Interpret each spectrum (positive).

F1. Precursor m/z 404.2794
Mz:74.0970 | relInt:9999
Mz:305.2259 | relInt:3403 | ion:C23H29+
Mz:171.1167 | relInt:3369
Mz:265.1946 | relInt:2480
Mz:147.1167 | relInt:1846
Mz:323.2365 | relInt:1490 | ion:C23H31O+
Mz:145.1012 | relInt:1330
Mz:131.0856 | relInt:1283
Mz:161.1323 | relInt:1235 | ion:C12H17+
Mz:183.1167 | relInt:1204 | ion:C14H15+
Mz:95.0859 | relInt:1171 | ion:C7H11+
Mz:121.1013 | relInt:1153
Mz:57.0705 | relInt:1065 | ion:C4H9+
Mz:119.0857 | relInt:1050 | ion:C9H11+
Mz:133.1011 | relInt:938
Mz:306.2296 | relInt:936
Mz:107.0857 | relInt:911 | ion:C8H11+
Mz:81.0704 | relInt:867 | ion:C6H9+
Mz:157.1012 | relInt:867
Mz:109.1013 | relInt:859 | ion:C8H13+
Mz:159.1167 | relInt:767
Mz:135.1168 | relInt:724
Mz:315.1950 | relInt:652 | ion:C20H27O3+
Mz:93.0704 | relInt:646 | ion:C7H9+
Mz:266.1981 | relInt:612
Mz:173.1326 | relInt:592
Mz:197.1324 | relInt:590 | ion:C15H17+
Mz:105.0701 | relInt:590 | ion:C8H9+
Mz:223.1484 | relInt:575
Mz:195.1171 | relInt:571 | ion:C15H15+
Mz:351.2318 | relInt:443 | ion:C24H31O2+
Mz:69.0705 | relInt:438 | ion:C5H9+
Mz:209.1330 | relInt:438 | ion:C16H17+
Mz:172.1199 | relInt:438
Mz:239.1796 | relInt:435 | ion:C18H23+
Mz:185.1328 | relInt:431 | ion:C14H17+
Interpretation: Ion formula C24H38NO4+; adduct and structure open. Confidence 0.97. RT 7.2 min.

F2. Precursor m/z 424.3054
Mz:74.0970 | relInt:9999
Mz:333.2061 | relInt:2500
Mz:81.0704 | relInt:1699 | ion:C6H9+
Mz:107.0859 | relInt:1294 | ion:C8H11+
Mz:95.0860 | relInt:1271 | ion:C7H11+
Mz:109.1015 | relInt:1169 | ion:C8H13+
Mz:57.0706 | relInt:1074 | ion:C4H9+
Mz:133.1011 | relInt:1072
Mz:121.1014 | relInt:1052
Mz:119.0857 | relInt:850 | ion:C9H11+
Mz:159.1168 | relInt:807
Mz:93.0703 | relInt:801 | ion:C7H9+
Mz:315.1954 | relInt:792
Mz:67.0549 | relInt:741 | ion:C5H7+
Mz:135.1168 | relInt:729
Mz:145.1011 | relInt:711
Mz:105.0704 | relInt:684 | ion:C8H9+
Mz:107.0494 | relInt:679 | ion:C7H7O+
Mz:69.0705 | relInt:666 | ion:C5H9+
Mz:149.0963 | relInt:645
Mz:177.0911 | relInt:614 | ion:C11H13O2+
Mz:131.0856 | relInt:612
Mz:147.1167 | relInt:606
Mz:191.1064 | relInt:600 | ion:C12H15O2+
Mz:123.1168 | relInt:587 | ion:C9H15+
Mz:151.0752 | relInt:585 | ion:C9H11O2+
Mz:157.1012 | relInt:577
Mz:334.2099 | relInt:554
Mz:185.0963 | relInt:543 | ion:C13H13O+
Mz:171.1168 | relInt:536
Mz:205.0864 | relInt:480 | ion:C12H13O3+
Mz:123.0808 | relInt:477 | ion:C8H11O+
Mz:147.0805 | relInt:465
Mz:135.0804 | relInt:462 | ion:C9H11O+
Mz:173.1325 | relInt:458
Mz:161.0963 | relInt:441 | ion:C11H13O+
Interpretation: Ion formula C24H42NO5+; adduct and structure open. Confidence 0.99. RT 7.2 min.

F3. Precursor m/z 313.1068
Mz:253.0857 | relInt:9999 | ion:C16H13O3+
Mz:281.0807 | relInt:8656 | ion:C17H13O4+
Mz:109.1014 | relInt:6122
Mz:161.0597 | relInt:5712 | ion:C10H9O2+
Mz:185.0960 | relInt:5205 | ion:C13H13O+
Mz:269.1890 | relInt:5131
Mz:171.1167 | relInt:4880
Mz:225.0909 | relInt:4414 | ion:C15H13O2+
Mz:147.0804 | relInt:3759
Mz:131.0856 | relInt:3359
Mz:222.0670 | relInt:2946 | ion:C15H10O2+•
Mz:187.1118 | relInt:2832
Mz:95.0859 | relInt:2688 | ion:C7H11+
Mz:238.0623 | relInt:2671 | ion:C15H10O3+•
Mz:227.1429 | relInt:2654
Mz:210.0673 | relInt:2624 | ion:C14H10O2+•
Mz:189.0546 | relInt:2558 | ion:C11H9O3+
Mz:267.1740 | relInt:2546
Mz:172.1201 | relInt:2514
Mz:300.0626 | relInt:2510
Mz:221.0595 | relInt:2350 | ion:C15H9O2+
Mz:159.0804 | relInt:2313 | ion:C11H11O+
Mz:313.1068 | relInt:2276 | ion:C18H17O5+ (precursor)
Mz:254.0894 | relInt:2234
Mz:149.0961 | relInt:2202
Mz:145.1012 | relInt:2197
Mz:171.0806 | relInt:2087 | ion:C12H11O+
Mz:107.0859 | relInt:2084 | ion:C8H11+
Mz:282.0841 | relInt:2077
Mz:147.1167 | relInt:2036
Mz:197.0963 | relInt:1955 | ion:C14H13O+
Mz:211.1119 | relInt:1942 | ion:C15H15O+
Mz:161.0957 | relInt:1877 | ion:C11H13O+
Mz:157.1012 | relInt:1826
Mz:133.1012 | relInt:1799
Mz:183.1169 | relInt:1711 | ion:C14H15+
Interpretation: Ion formula C18H17O5+; adduct and structure open. Confidence 1.00. RT 7.2 min.

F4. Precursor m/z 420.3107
Mz:74.0970 | relInt:9999
Mz:287.2004 | relInt:2021 | ion:C19H27O2+
Mz:109.1015 | relInt:1196 | ion:C8H13+
Mz:57.0706 | relInt:1075 | ion:C4H9+
Mz:315.1951 | relInt:978
Mz:85.0653 | relInt:586 | ion:C5H9O+
Mz:95.0859 | relInt:552 | ion:C7H11+
Mz:107.0858 | relInt:525 | ion:C8H11+
Mz:137.0597 | relInt:520 | ion:C8H9O2+
Mz:288.2038 | relInt:491
Mz:81.0704 | relInt:477 | ion:C6H9+
Mz:75.1003 | relInt:475
Mz:121.0649 | relInt:469 | ion:C8H9O+
Mz:121.1014 | relInt:431
Mz:347.2221 | relInt:395
Mz:93.0704 | relInt:394
Mz:133.1012 | relInt:386
Mz:119.0858 | relInt:379
Mz:159.1172 | relInt:315
Mz:145.1012 | relInt:307
Mz:69.0705 | relInt:298
Mz:135.1169 | relInt:290
Mz:147.1167 | relInt:288
Mz:147.0806 | relInt:284
Mz:105.0701 | relInt:283
Mz:157.1012 | relInt:255
Mz:161.0961 | relInt:252
Mz:171.1167 | relInt:250
Mz:123.1171 | relInt:245
Mz:316.1981 | relInt:245
Mz:149.0961 | relInt:244
Mz:131.0857 | relInt:241
Mz:67.0549 | relInt:220
Mz:173.1325 | relInt:217
Mz:161.1324 | relInt:205
Mz:135.0806 | relInt:203
Interpretation: Ion formula C25H42NO4+; adduct and structure open. Confidence 0.99. RT 7.2 min.

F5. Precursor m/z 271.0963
Mz:271.0961 | relInt:9999 | ion:C16H15O4+ (precursor)
Mz:256.0725 | relInt:5776 | ion:C15H12O4+•
Mz:149.0960 | relInt:1379
Mz:257.0760 | relInt:1042
Mz:109.1014 | relInt:607
Mz:255.0649 | relInt:546 | ion:C15H11O4+
Mz:189.1272 | relInt:485
Mz:147.0804 | relInt:449
Mz:197.1323 | relInt:425
Mz:199.1480 | relInt:397
Mz:95.0859 | relInt:386
Mz:169.1011 | relInt:358 | ion:C13H13+
Mz:171.1166 | relInt:311
Mz:143.0855 | relInt:308 | ion:C11H11+
Mz:145.1011 | relInt:306
Mz:157.1013 | relInt:304
Mz:131.0856 | relInt:288
Mz:185.1322 | relInt:280
Mz:121.1013 | relInt:275
Mz:81.0704 | relInt:274 | ion:C6H9+
Mz:113.0963 | relInt:273
Mz:107.0858 | relInt:272 | ion:C8H11+
Mz:71.0497 | relInt:270 | ion:C4H7O+
Mz:183.1168 | relInt:269 | ion:C14H15+
Mz:159.1168 | relInt:253
Mz:253.1947 | relInt:249
Mz:119.0856 | relInt:247 | ion:C9H11+
Mz:147.1167 | relInt:244
Mz:175.1116 | relInt:241
Mz:201.1272 | relInt:241
Mz:105.0701 | relInt:239 | ion:C8H9+
Mz:173.1324 | relInt:239
Mz:133.1012 | relInt:212
Mz:227.1427 | relInt:210
Mz:69.0705 | relInt:209
Mz:93.0703 | relInt:201
Interpretation: Likely formula C16H14O4 ([M+H]+, ion C16H15O4+). Confidence 0.98. RT 7.3 min.

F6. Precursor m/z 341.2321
Mz:137.0597 | relInt:9999 | ion:C8H9O2+
Mz:81.0704 | relInt:3481 | ion:C6H9+
Mz:95.0859 | relInt:3232 | ion:C7H11+
Mz:67.0549 | relInt:2099 | ion:C5H7+
Mz:109.1014 | relInt:2075 | ion:C8H13+
Mz:175.0753 | relInt:1540 | ion:C11H11O2+
Mz:201.0909 | relInt:1352
Mz:69.0705 | relInt:1299 | ion:C5H9+
Mz:121.1013 | relInt:1233
Mz:107.0858 | relInt:1068 | ion:C8H11+
Mz:93.0703 | relInt:1045 | ion:C7H9+
Mz:135.1168 | relInt:963
Mz:138.0631 | relInt:945
Mz:123.1170 | relInt:923 | ion:C9H15+
Mz:147.0440 | relInt:882 | ion:C9H7O2+
Mz:83.0861 | relInt:770 | ion:C6H11+
Mz:191.1795 | relInt:726 | ion:C14H23+
Mz:79.0548 | relInt:693 | ion:C6H7+
Mz:133.1012 | relInt:678
Mz:291.1011 | relInt:675
Mz:55.0549 | relInt:644 | ion:C4H7+
Mz:119.0856 | relInt:642 | ion:C9H11+
Mz:189.0911 | relInt:639
Mz:187.0755 | relInt:630 | ion:C12H11O2+
Mz:105.0702 | relInt:585 | ion:C8H9+
Mz:145.1012 | relInt:566
Mz:295.1328 | relInt:525
Mz:283.1697 | relInt:512
Mz:97.1016 | relInt:499 | ion:C7H13+
Mz:161.1325 | relInt:496 | ion:C12H17+
Mz:147.1168 | relInt:495
Mz:227.1066 | relInt:492
Mz:149.1323 | relInt:492 | ion:C11H17+
Mz:159.1167 | relInt:489
Mz:261.2207 | relInt:474 | ion:C18H29O+
Mz:161.0599 | relInt:458 | ion:C10H9O2+
Interpretation: Tentative composition C19H33O5+. This ion alone may not settle the call. Confidence 0.89. RT 7.3 min.

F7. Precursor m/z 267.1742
Mz:85.0653 | relInt:9999 | ion:C5H9O+
Mz:267.1740 | relInt:5092 | ion:C19H23O+ (precursor)
Mz:227.1429 | relInt:1999 | ion:C16H19O+
Mz:95.0859 | relInt:1808 | ion:C7H11+
Mz:183.1168 | relInt:1681 | ion:C14H15+
Mz:209.1324 | relInt:1643 | ion:C16H17+
Mz:171.0804 | relInt:1608 | ion:C12H11O+
Mz:81.0704 | relInt:1476 | ion:C6H9+
Mz:211.1120 | relInt:1401 | ion:C15H15O+
Mz:197.1321 | relInt:1367 | ion:C15H17+
Mz:107.0858 | relInt:1339 | ion:C8H11+
Mz:213.1273 | relInt:1294 | ion:C15H17O+
Mz:225.1273 | relInt:1174 | ion:C16H17O+
Mz:169.1010 | relInt:1110 | ion:C13H13+
Mz:133.1012 | relInt:1065
Mz:199.1117 | relInt:1061 | ion:C14H15O+
Mz:171.1167 | relInt:1053
Mz:157.1011 | relInt:1040
Mz:195.1168 | relInt:1023 | ion:C15H15+
Mz:69.0704 | relInt:986 | ion:C5H9+
Mz:155.0854 | relInt:985 | ion:C12H11+
Mz:109.1014 | relInt:965 | ion:C8H13+
Mz:185.0960 | relInt:944 | ion:C13H13O+
Mz:181.1010 | relInt:939 | ion:C14H13+
Mz:159.1168 | relInt:876
Mz:211.1477 | relInt:872 | ion:C16H19+
Mz:119.0857 | relInt:871 | ion:C9H11+
Mz:185.1324 | relInt:858 | ion:C14H17+
Mz:147.0804 | relInt:848
Mz:249.1635 | relInt:842 | ion:C19H21+
Mz:121.1014 | relInt:822
Mz:145.1013 | relInt:792
Mz:105.0702 | relInt:787 | ion:C8H9+
Mz:143.0856 | relInt:782 | ion:C11H11+
Mz:187.1117 | relInt:772 | ion:C13H15O+
Mz:175.1118 | relInt:754 | ion:C12H15O+
Interpretation: Ion formula C19H23O+; adduct and structure open. Confidence 0.99. RT 7.3 min.

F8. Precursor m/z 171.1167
Mz:171.1167 | relInt:9999
Mz:143.0855 | relInt:7948 | ion:C11H11+
Mz:131.0856 | relInt:5219
Mz:156.0933 | relInt:3313 | ion:C12H12+•
Mz:129.0700 | relInt:2990 | ion:C10H9+
Mz:145.1012 | relInt:2715
Mz:117.0701 | relInt:2610 | ion:C9H9+
Mz:89.0714 | relInt:2407
Mz:72.0450 | relInt:2030
Mz:145.0649 | relInt:1755
Mz:128.0621 | relInt:1741 | ion:C10H8+•
Mz:57.0342 | relInt:1423
Mz:144.0892 | relInt:1011
Mz:142.0774 | relInt:970 | ion:C11H10+•
Mz:115.0546 | relInt:918 | ion:C9H7+
Mz:146.0811 | relInt:860
Mz:158.1090 | relInt:770
Mz:83.0860 | relInt:711 | ion:C6H11+
Mz:158.0726 | relInt:674
Mz:55.0549 | relInt:669 | ion:C4H7+
Mz:105.0702 | relInt:642 | ion:C8H9+
Mz:155.0855 | relInt:615 | ion:C12H11+
Mz:91.0546 | relInt:612 | ion:C7H7+
Mz:132.0792 | relInt:548
Mz:157.0971 | relInt:493
Mz:132.0909 | relInt:450
Mz:130.0781 | relInt:364
Mz:81.0701 | relInt:352 | ion:C6H9+
Mz:119.0855 | relInt:341 | ion:C9H11+
Mz:141.0702 | relInt:332 | ion:C11H9+
Mz:55.0184 | relInt:322
Mz:131.0495 | relInt:322
Mz:67.0550 | relInt:318 | ion:C5H7+
Mz:93.0702 | relInt:293
Mz:146.1044 | relInt:293
Mz:155.0603 | relInt:271
Interpretation: Ion formula C13H15+; adduct and structure open. Confidence 0.98. RT 7.3 min.

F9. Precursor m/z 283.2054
Mz:145.1011 | relInt:9999
Mz:283.2045 | relInt:6479 | ion:C20H27O+ (precursor)
Mz:109.1015 | relInt:3305 | ion:C8H13+
Mz:95.0859 | relInt:2296 | ion:C7H11+
Mz:157.1012 | relInt:2245
Mz:183.1167 | relInt:2091 | ion:C14H15+
Mz:143.0855 | relInt:2002 | ion:C11H11+
Mz:171.1168 | relInt:1842
Mz:163.0753 | relInt:1806
Mz:169.1011 | relInt:1799 | ion:C13H13+
Mz:81.0704 | relInt:1734 | ion:C6H9+
Mz:250.1711 | relInt:1601 | ion:C19H22+•
Mz:131.0856 | relInt:1542
Mz:195.1168 | relInt:1452 | ion:C15H15+
Mz:83.0860 | relInt:1426 | ion:C6H11+
Mz:197.1324 | relInt:1299 | ion:C15H17+
Mz:133.1012 | relInt:1296
Mz:146.1045 | relInt:1273
Mz:239.1787 | relInt:1271 | ion:C18H23+
Mz:223.1108 | relInt:1122
Mz:67.0548 | relInt:1106 | ion:C5H7+
Mz:107.0858 | relInt:1099 | ion:C8H11+
Mz:159.1168 | relInt:994
Mz:181.1011 | relInt:973 | ion:C14H13+
Mz:105.0702 | relInt:925 | ion:C8H9+
Mz:119.0857 | relInt:852 | ion:C9H11+
Mz:93.0704 | relInt:846 | ion:C7H9+
Mz:187.1117 | relInt:841 | ion:C13H15O+
Mz:155.0855 | relInt:840 | ion:C12H11+
Mz:121.1014 | relInt:834
Mz:185.1325 | relInt:818 | ion:C14H17+
Mz:147.1171 | relInt:812
Mz:69.0705 | relInt:807 | ion:C5H9+
Mz:221.1323 | relInt:804 | ion:C17H17+
Mz:225.1633 | relInt:803 | ion:C17H21+
Mz:55.0549 | relInt:795 | ion:C4H7+
Interpretation: Ion formula C20H27O+; adduct and structure open. Confidence 1.00. RT 7.3 min.

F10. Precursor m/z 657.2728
Mz:657.2701 | relInt:9999 | ion:C29H46NaO15+ (precursor)
Mz:295.1149 | relInt:9149 | ion:C13H20NaO6+
Mz:281.0993 | relInt:8105 | ion:C12H18NaO6+
Mz:195.0627 | relInt:7904 | ion:C8H12NaO4+
Mz:381.1516 | relInt:6830 | ion:C17H26NaO8+
Mz:209.0783 | relInt:4536 | ion:C9H14NaO4+
Mz:467.1885 | relInt:3664 | ion:C21H32NaO10+
Mz:74.0970 | relInt:3300
Mz:367.1358 | relInt:3205 | ion:C16H24NaO8+
Mz:299.1099 | relInt:3047 | ion:C12H20NaO7+
Mz:213.0730 | relInt:3022 | ion:C8H14NaO5+
Mz:399.1621 | relInt:2610 | ion:C17H28NaO9+
Mz:385.1465 | relInt:2600 | ion:C16H26NaO9+
Mz:485.1984 | relInt:2063 | ion:C21H34NaO11+
Mz:553.2252 | relInt:2051 | ion:C25H38NaO12+
Mz:313.1248 | relInt:1810
Mz:581.0863 | relInt:1732
Mz:571.2360 | relInt:1725 | ion:C25H40NaO13+
Mz:147.0441 | relInt:1621 | ion:C9H7O2+
Mz:137.0596 | relInt:1612 | ion:C8H9O2+
Mz:296.1182 | relInt:1443
Mz:382.1547 | relInt:1402
Mz:592.0793 | relInt:1346
Mz:537.0961 | relInt:1268
Mz:107.0859 | relInt:1251 | ion:C8H11+
Mz:95.0859 | relInt:1118 | ion:C7H11+
Mz:109.1015 | relInt:1109 | ion:C8H13+
Mz:282.1028 | relInt:1103
Mz:429.0598 | relInt:996
Mz:121.1014 | relInt:948
Mz:93.0702 | relInt:942 | ion:C7H9+
Mz:119.0856 | relInt:934 | ion:C9H11+
Mz:185.0960 | relInt:910 | ion:C13H13O+
Mz:147.0801 | relInt:906
Mz:133.1012 | relInt:898
Mz:81.0704 | relInt:871 | ion:C6H9+
Interpretation: Likely formula C29H46O15 ([M+Na]+, ion C29H46NaO15+). Confidence 0.96. RT 7.3 min.

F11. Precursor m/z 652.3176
Mz:69.0341 | relInt:9999 | ion:C4H5O+
Mz:155.0703 | relInt:2441 | ion:C8H11O3+
Mz:83.0497 | relInt:1852 | ion:C5H7O+
Mz:147.0441 | relInt:1721 | ion:C9H7O2+
Mz:74.0970 | relInt:1442
Mz:86.0970 | relInt:1180
Mz:137.0596 | relInt:1134 | ion:C8H9O2+
Mz:87.0446 | relInt:1082 | ion:C4H7O2+
Mz:169.0861 | relInt:666 | ion:C9H13O3+
Mz:173.0811 | relInt:510 | ion:C8H13O4+
Mz:107.0495 | relInt:470 | ion:C7H7O+
Mz:70.0375 | relInt:445
Mz:107.0858 | relInt:435 | ion:C8H11+
Mz:101.0601 | relInt:417 | ion:C5H9O2+
Mz:175.0756 | relInt:387
Mz:297.1815 | relInt:370
Mz:109.1013 | relInt:349
Mz:122.0814 | relInt:331
Mz:151.0390 | relInt:319
Mz:95.0859 | relInt:318
Mz:133.1013 | relInt:294
Mz:121.1013 | relInt:292
Mz:81.0705 | relInt:286
Mz:55.0549 | relInt:260
Mz:93.0703 | relInt:257
Mz:147.0804 | relInt:252
Mz:159.1169 | relInt:249
Mz:145.1014 | relInt:246
Mz:119.0856 | relInt:234
Mz:105.0702 | relInt:229
Mz:147.1168 | relInt:227
Mz:156.0735 | relInt:225
Mz:149.0962 | relInt:216
Mz:119.0494 | relInt:215
Mz:131.0857 | relInt:202
Mz:161.0598 | relInt:200
Interpretation: Likely formula C29H46O15 ([M+NH4]+, ion C29H50NO15+). This ion alone may not settle the call. Confidence 0.91. RT 7.3 min.

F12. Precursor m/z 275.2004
Mz:121.1014 | relInt:9999
Mz:95.0859 | relInt:9724 | ion:C7H11+
Mz:275.2002 | relInt:9521 | ion:C18H27O2+ (precursor)
Mz:81.0704 | relInt:7909 | ion:C6H9+
Mz:93.0703 | relInt:7509 | ion:C7H9+
Mz:107.0494 | relInt:7313 | ion:C7H7O+
Mz:159.1168 | relInt:7077
Mz:123.0806 | relInt:6867 | ion:C8H11O+
Mz:107.0858 | relInt:6651 | ion:C8H11+
Mz:105.0701 | relInt:6615 | ion:C8H9+
Mz:133.1012 | relInt:6575
Mz:109.1015 | relInt:6185 | ion:C8H13+
Mz:231.1739 | relInt:6018 | ion:C16H23O+
Mz:119.0856 | relInt:5959 | ion:C9H11+
Mz:147.0805 | relInt:5589
Mz:147.1168 | relInt:5540
Mz:229.1583 | relInt:5448 | ion:C16H21O+
Mz:69.0705 | relInt:5383 | ion:C5H9+
Mz:131.0856 | relInt:5065
Mz:109.0651 | relInt:5052 | ion:C7H9O+
Mz:173.1324 | relInt:4901
Mz:145.1012 | relInt:4836
Mz:67.0549 | relInt:4629 | ion:C5H7+
Mz:173.0963 | relInt:4459 | ion:C12H13O+
Mz:79.0548 | relInt:4357 | ion:C6H7+
Mz:135.1169 | relInt:4341
Mz:91.0547 | relInt:4092 | ion:C7H7+
Mz:258.0497 | relInt:4069
Mz:97.0651 | relInt:3558 | ion:C6H9O+
Mz:171.1169 | relInt:3558
Mz:161.1327 | relInt:3555 | ion:C12H17+
Mz:163.1117 | relInt:3535 | ion:C11H15O+
Mz:161.0961 | relInt:3368 | ion:C11H13O+
Mz:213.1635 | relInt:3324 | ion:C16H21+
Mz:121.0649 | relInt:3130 | ion:C8H9O+
Mz:149.0960 | relInt:2976
Interpretation: Ion formula C18H27O2+; adduct and structure open. Confidence 1.00. RT 7.3 min.

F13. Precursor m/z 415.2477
Mz:397.2370 | relInt:9999 | ion:C25H33O4+
Mz:74.0970 | relInt:7558
Mz:319.2054 | relInt:6249 | ion:C23H27O+
Mz:337.2159 | relInt:5410 | ion:C23H29O2+
Mz:398.2406 | relInt:3886
Mz:415.2537 | relInt:3728
Mz:97.0651 | relInt:3632 | ion:C6H9O+
Mz:95.0859 | relInt:3525 | ion:C7H11+
Mz:81.0704 | relInt:3471 | ion:C6H9+
Mz:107.0858 | relInt:3379 | ion:C8H11+
Mz:133.1012 | relInt:2763
Mz:109.1015 | relInt:2722 | ion:C8H13+
Mz:121.1013 | relInt:2588
Mz:213.1272 | relInt:2409 | ion:C15H17O+
Mz:93.0703 | relInt:2348 | ion:C7H9+
Mz:119.0856 | relInt:2301 | ion:C9H11+
Mz:149.0961 | relInt:2297
Mz:159.1169 | relInt:2116
Mz:109.0651 | relInt:2058 | ion:C7H9O+
Mz:105.0702 | relInt:2042 | ion:C8H9+
Mz:320.2089 | relInt:1920
Mz:361.2161 | relInt:1920 | ion:C25H29O2+
Mz:147.1169 | relInt:1842
Mz:199.1119 | relInt:1830 | ion:C14H15O+
Mz:123.0805 | relInt:1743 | ion:C8H11O+
Mz:69.0705 | relInt:1741 | ion:C5H9+
Mz:277.1594 | relInt:1722
Mz:145.1012 | relInt:1620
Mz:175.1117 | relInt:1575 | ion:C12H15O+
Mz:135.1169 | relInt:1573
Mz:239.1421 | relInt:1509
Mz:187.1119 | relInt:1444 | ion:C13H15O+
Mz:229.1222 | relInt:1442 | ion:C15H17O2+
Mz:157.1012 | relInt:1395
Mz:131.0857 | relInt:1388
Mz:135.0804 | relInt:1377 | ion:C9H11O+
Interpretation: Likely formula C25H34O5 ([M+H]+, ion C25H35O5+). Confidence 0.94. RT 7.4 min.

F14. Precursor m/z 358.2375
Mz:299.2003 | relInt:9999 | ion:C20H27O2+
Mz:131.0856 | relInt:6191
Mz:171.1168 | relInt:4599
Mz:121.1014 | relInt:3615
Mz:107.0858 | relInt:3076 | ion:C8H11+
Mz:253.1948 | relInt:2942 | ion:C19H25+
Mz:300.2038 | relInt:2678
Mz:109.1015 | relInt:2546 | ion:C8H13+
Mz:145.1012 | relInt:1991
Mz:201.0910 | relInt:1946
Mz:147.1169 | relInt:1727
Mz:343.1893 | relInt:1296
Mz:157.1013 | relInt:1260
Mz:133.1013 | relInt:1202
Mz:197.1325 | relInt:1137 | ion:C15H17+
Mz:95.0859 | relInt:1108 | ion:C7H11+
Mz:183.1169 | relInt:853 | ion:C14H15+
Mz:93.0703 | relInt:835 | ion:C7H9+
Mz:159.1169 | relInt:828
Mz:81.0704 | relInt:786 | ion:C6H9+
Mz:147.0804 | relInt:743
Mz:143.0857 | relInt:734 | ion:C11H11+
Mz:132.0891 | relInt:729
Mz:254.1982 | relInt:717
Mz:211.1484 | relInt:710 | ion:C16H19+
Mz:172.1204 | relInt:709
Mz:137.0598 | relInt:691
Mz:74.0970 | relInt:682
Mz:105.0701 | relInt:648 | ion:C8H9+
Mz:119.0857 | relInt:595 | ion:C9H11+
Mz:193.1223 | relInt:594 | ion:C12H17O2+
Mz:135.1170 | relInt:581
Mz:69.0705 | relInt:575
Mz:283.1695 | relInt:512
Mz:227.1066 | relInt:484
Mz:79.0548 | relInt:471 | ion:C6H7+
Interpretation: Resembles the [M+CH3CN+H]+ spectrum of a known compound (C=CC1(C)C=C2C(O)CC3C(C)(C(=O)O)CCCC3(C)C2CC1, m/z 360.2533); the precursor differs by -H2. 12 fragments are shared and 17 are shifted. That gives C20H28O3 ([M+CH3CN+H]+). The link is tentative. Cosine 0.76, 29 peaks. RT 7.4 min.

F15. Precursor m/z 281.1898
Mz:195.1167 | relInt:9999 | ion:C15H15+
Mz:221.1323 | relInt:4340 | ion:C17H17+
Mz:99.0808 | relInt:4038 | ion:C6H11O+
Mz:57.0342 | relInt:2610 | ion:C3H5O+
Mz:263.1787 | relInt:1987 | ion:C20H23+
Mz:281.1897 | relInt:1959 | ion:C20H25O+ (precursor)
Mz:207.1166 | relInt:1946 | ion:C16H15+
Mz:196.1202 | relInt:1809
Mz:183.1167 | relInt:1765 | ion:C14H15+
Mz:81.0704 | relInt:1686 | ion:C6H9+
Mz:155.0854 | relInt:1183 | ion:C12H11+
Mz:222.1361 | relInt:1006
Mz:193.1010 | relInt:984 | ion:C15H13+
Mz:181.1011 | relInt:950 | ion:C14H13+
Mz:107.0494 | relInt:912 | ion:C7H7O+
Mz:95.0859 | relInt:884 | ion:C7H11+
Mz:197.1329 | relInt:879 | ion:C15H17+
Mz:179.0853 | relInt:814 | ion:C14H11+
Mz:69.0705 | relInt:801 | ion:C5H9+
Mz:209.1325 | relInt:776 | ion:C16H17+
Mz:241.1217 | relInt:749
Mz:169.1010 | relInt:665 | ion:C13H13+
Mz:206.1087 | relInt:659
Mz:85.0653 | relInt:605 | ion:C5H9O+
Mz:255.0798 | relInt:572
Mz:264.1822 | relInt:552
Mz:109.1014 | relInt:544 | ion:C8H13+
Mz:107.0858 | relInt:528 | ion:C8H11+
Mz:55.0549 | relInt:521 | ion:C4H7+
Mz:237.1638 | relInt:521 | ion:C18H21+
Mz:145.1011 | relInt:514
Mz:234.1397 | relInt:480
Mz:208.1210 | relInt:464
Mz:93.0703 | relInt:457 | ion:C7H9+
Mz:235.1476 | relInt:455 | ion:C18H19+
Mz:167.0854 | relInt:441 | ion:C13H11+
Interpretation: Ion formula C20H25O+; adduct and structure open. Confidence 1.00. RT 7.4 min.

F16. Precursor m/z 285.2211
Mz:145.1011 | relInt:9999
Mz:171.0804 | relInt:7782 | ion:C12H11O+
Mz:285.2218 | relInt:6562 | ion:C20H29O+ (precursor)
Mz:59.0498 | relInt:6205 | ion:C3H7O+
Mz:203.1066 | relInt:6186
Mz:227.1431 | relInt:5527 | ion:C16H19O+
Mz:81.0704 | relInt:5375 | ion:C6H9+
Mz:109.1015 | relInt:5141 | ion:C8H13+
Mz:95.0859 | relInt:4348 | ion:C7H11+
Mz:119.0857 | relInt:4133 | ion:C9H11+
Mz:159.1168 | relInt:4091
Mz:133.1012 | relInt:3769
Mz:107.0858 | relInt:3679 | ion:C8H11+
Mz:171.1166 | relInt:3525
Mz:105.0702 | relInt:3288 | ion:C8H9+
Mz:157.1012 | relInt:3259
Mz:147.1168 | relInt:3254
Mz:131.0856 | relInt:3051
Mz:185.1325 | relInt:3047 | ion:C14H17+
Mz:143.0855 | relInt:2780 | ion:C11H11+
Mz:121.1013 | relInt:2656
Mz:93.0703 | relInt:2617 | ion:C7H9+
Mz:267.1746 | relInt:2571
Mz:269.1900 | relInt:2553 | ion:C19H25O+
Mz:69.0705 | relInt:2539 | ion:C5H9+
Mz:197.1323 | relInt:2497 | ion:C15H17+
Mz:229.1223 | relInt:2416
Mz:83.0860 | relInt:2386 | ion:C6H11+
Mz:85.0653 | relInt:2285 | ion:C5H9O+
Mz:173.1325 | relInt:2281
Mz:215.1066 | relInt:2268
Mz:241.1952 | relInt:2192 | ion:C18H25+
Mz:199.1477 | relInt:2181 | ion:C15H19+
Mz:199.1121 | relInt:2077 | ion:C14H15O+
Mz:241.1589 | relInt:2059 | ion:C17H21O+
Mz:67.0549 | relInt:2019 | ion:C5H7+
Interpretation: Ion formula C20H29O+; adduct and structure open. Confidence 1.00. RT 7.4 min.

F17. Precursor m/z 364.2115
Mz:151.1117 | relInt:9999 | ion:C10H15O+
Mz:133.1012 | relInt:7157
Mz:107.0858 | relInt:4467 | ion:C8H11+
Mz:179.0701 | relInt:4145 | ion:C10H11O3+
Mz:74.0970 | relInt:2195
Mz:109.1014 | relInt:1958 | ion:C8H13+
Mz:301.1798 | relInt:1698 | ion:C19H25O3+
Mz:123.1169 | relInt:1625 | ion:C9H15+
Mz:185.0960 | relInt:1499 | ion:C13H13O+
Mz:95.0859 | relInt:1485 | ion:C7H11+
Mz:81.0704 | relInt:1439 | ion:C6H9+
Mz:147.0440 | relInt:1306 | ion:C9H7O2+
Mz:147.0804 | relInt:1277
Mz:152.1151 | relInt:1192
Mz:121.1013 | relInt:1186
Mz:93.0703 | relInt:1080 | ion:C7H9+
Mz:105.0702 | relInt:1071 | ion:C8H9+
Mz:119.0856 | relInt:929 | ion:C9H11+
Mz:69.0705 | relInt:842 | ion:C5H9+
Mz:134.1046 | relInt:749
Mz:147.1165 | relInt:746
Mz:283.1693 | relInt:746 | ion:C19H23O2+
Mz:179.1061 | relInt:743 | ion:C11H15O2+
Mz:149.0961 | relInt:718
Mz:167.1066 | relInt:687 | ion:C10H15O2+
Mz:159.1166 | relInt:680
Mz:255.1747 | relInt:679 | ion:C18H23O+
Mz:145.1011 | relInt:664
Mz:159.0803 | relInt:651 | ion:C11H11O+
Mz:173.1325 | relInt:649
Mz:135.1168 | relInt:626
Mz:180.0738 | relInt:583
Mz:135.0802 | relInt:575 | ion:C9H11O+
Mz:171.1165 | relInt:572
Mz:91.0547 | relInt:557 | ion:C7H7+
Mz:175.1118 | relInt:556 | ion:C12H15O+
Interpretation: Ion formula C20H30NO5+; adduct and structure open. Confidence 1.00. RT 7.4 min.

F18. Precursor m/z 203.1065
Mz:203.1064 | relInt:9999 | ion:C13H15O2+ (precursor)
Mz:188.0829 | relInt:7768 | ion:C12H12O2+•
Mz:161.0959 | relInt:4113 | ion:C11H13O+
Mz:157.1011 | relInt:4004
Mz:145.0647 | relInt:2993 | ion:C10H9O+
Mz:143.0855 | relInt:2490 | ion:C11H11+
Mz:119.0856 | relInt:2129 | ion:C9H11+
Mz:117.0700 | relInt:2096 | ion:C9H9+
Mz:133.1011 | relInt:2082
Mz:159.1169 | relInt:2059
Mz:147.1167 | relInt:1979
Mz:105.0701 | relInt:1888 | ion:C8H9+
Mz:69.0340 | relInt:1808 | ion:C4H5O+
Mz:95.0858 | relInt:1803 | ion:C7H11+
Mz:160.0881 | relInt:1783 | ion:C11H12O+•
Mz:107.0857 | relInt:1648 | ion:C8H11+
Mz:145.1009 | relInt:1628
Mz:109.1014 | relInt:1610
Mz:121.1012 | relInt:1599
Mz:149.1324 | relInt:1384
Mz:135.1168 | relInt:1289
Mz:161.1322 | relInt:1244
Mz:185.0959 | relInt:1210 | ion:C13H13O+
Mz:93.0702 | relInt:1097 | ion:C7H9+
Mz:81.0704 | relInt:1092 | ion:C6H9+
Mz:189.0865 | relInt:1080
Mz:131.0855 | relInt:1074
Mz:175.1117 | relInt:1059 | ion:C12H15O+
Mz:69.0704 | relInt:1009 | ion:C5H9+
Mz:173.0596 | relInt:972 | ion:C11H9O2+
Mz:123.1168 | relInt:950
Mz:147.0804 | relInt:779
Mz:135.0803 | relInt:728 | ion:C9H11O+
Mz:159.0805 | relInt:669 | ion:C11H11O+
Mz:163.1479 | relInt:668
Mz:175.0751 | relInt:648 | ion:C11H11O2+
Interpretation: Ion formula C13H15O2+; adduct and structure open. Confidence 0.96. RT 7.4 min.

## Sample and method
Source given for the study: environmental samples
Instrument: Q Exactive HF
Preparation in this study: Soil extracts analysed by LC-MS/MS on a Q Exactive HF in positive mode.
Run details: setting: forest; method: positive mode LC-MS/MS, Q Exactive HF; material: forest soil
Study: Tuebingen Forest Soil Meta-Metabolome
Tags: Soil, Meta-Metabolome
MassIVE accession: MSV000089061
